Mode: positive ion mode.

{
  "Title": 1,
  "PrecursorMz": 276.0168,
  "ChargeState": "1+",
  "peak_list": {"121.0284": [69, "C7H5O2+ (loss of C2H5NO5S)"],"196.0345": 65,"200.9852": [100, "C7H5O5S+ (loss of C2H5NO2)"]}
}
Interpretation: Composition C9H10NO7S+; not identified further. Confidence 1.00. Eluted at 7.4 min.

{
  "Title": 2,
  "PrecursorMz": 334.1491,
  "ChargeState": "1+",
  "peak_list": {"60.0810": 45,"85.0284": [100, "C4H5O2+"],"113.0596": [46, "C6H9O2+"],"137.0597": [97, "C8H9O2+ (loss of C6H15NO6)"],"145.0493": [20, "C6H9O4+ (loss of C8H15NO4)"],"155.0705": [22, "C8H11O3+ (loss of C6H13NO5)"],"173.0807": [33, "C8H13O4+ (loss of C6H11NO4)"],"202.0699": 40,"239.0910": [24, "C12H15O5+ (loss of C2H9NO3)"],"257.1020": [37, "C12H17O6+ (loss of C2H7NO2)"]}
}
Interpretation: Composition C14H24NO8+; not identified further. Confidence 0.98. Eluted at 7.4 min.

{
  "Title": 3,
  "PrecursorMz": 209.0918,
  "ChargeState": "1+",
  "peak_list": {"70.0652": [86, "C4H8N+ (loss of C6H5NO3)"],"84.0444": [19, "C4H6NO+ (loss of C6H7NO2)"],"84.0808": [5, "C5H10N+ (loss of C5H3NO3)"],"120.0805": [4, "C8H10N+ (loss of C2H3NO3)"],"129.0547": [4, "C6H9O3+ (loss of C4H4N2)"],"148.1120": 14,"181.0971": [80, "C9H13N2O2+ (loss of CO)"],"209.0921": [100, "precursor"]}
}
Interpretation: Composition C10H13N2O3+; not identified further. Class: Carboxylic acids and derivatives. Confidence 1.00. Eluted at 7.5 min.
Candidates, with the chance of each: 1,7-diazatricyclo[7.3.0.03,7]dodecane-2,6,8-trione, O=C1C2CCC(=O)N2C(=O)C2CCCN12 as [M+H]+: 0.21 | Cyclo(Pro-Glu), O=C(O)CCC1NC(=O)C2CCCN2C1=O as [M+H-H2O]+: 0.10 | PyroGlu-Pro, O=C1CCC(C(=O)N2CCCC2C(=O)O)N1 as [M+H-H2O]+: 0.06 | other: 0.63

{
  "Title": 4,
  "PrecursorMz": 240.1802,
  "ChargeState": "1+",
  "peak_list": {"89.0596": [32, "C4H9O2+ (loss of C6H17NO3)"],"92.0778": 5,"92.0826": 5,"107.0701": [7, "C4H11O3+ (loss of C6H15NO2)"],"114.0553": 5,"133.0861": 25,"194.0807": 44,"195.1229": [100, "C8H19O5+ (loss of C2H7N)"],"222.0750": 6,"222.1120": 6}
}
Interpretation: Ion C10H26NO5+, likely [M+NH4]+ of C10H22O5; structure open. Confidence 0.91. Eluted at 7.5 min.
Candidates for C10H22O5 [M+NH4]+, with the chance of each: 3,6,9,12-Tetraoxatetradecan-1-ol, CCOCCOCCOCCOCCO: 0.43 | other: 0.57

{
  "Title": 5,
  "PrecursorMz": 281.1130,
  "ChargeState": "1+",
  "peak_list": {"83.0604": [4, "C4H7N2+ (loss of C9H10O5)"],"84.0444": [11, "C4H6NO+ (loss of C9H11NO4)"],"101.0710": [5, "C4H9N2O+ (loss of C9H8O4)"],"107.0491": [28, "C7H7O+ (loss of C6H10N2O4)"],"129.0658": [21, "C5H9N2O2+ (loss of C8H8O3)"],"130.0499": [100, "C5H8NO3+ (loss of C8H9NO2)"],"147.0764": [24, "C5H11N2O3+ (loss of C8H6O2)"],"152.0706": [18, "C8H10NO2+ (loss of C5H7NO3)"],"281.1132": [5, "precursor"]}
}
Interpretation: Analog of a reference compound (NC(=O)CCC(NC(=O)CCc1ccccc1)C(=O)O); mass difference +1.9793, +O -CH2. Likely C13H16N2O5, observed as [M+H]+. Eluted at 7.6 min.

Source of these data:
Species: Homo sapiens
Treatment: nonsmokers
Material: urine
Method: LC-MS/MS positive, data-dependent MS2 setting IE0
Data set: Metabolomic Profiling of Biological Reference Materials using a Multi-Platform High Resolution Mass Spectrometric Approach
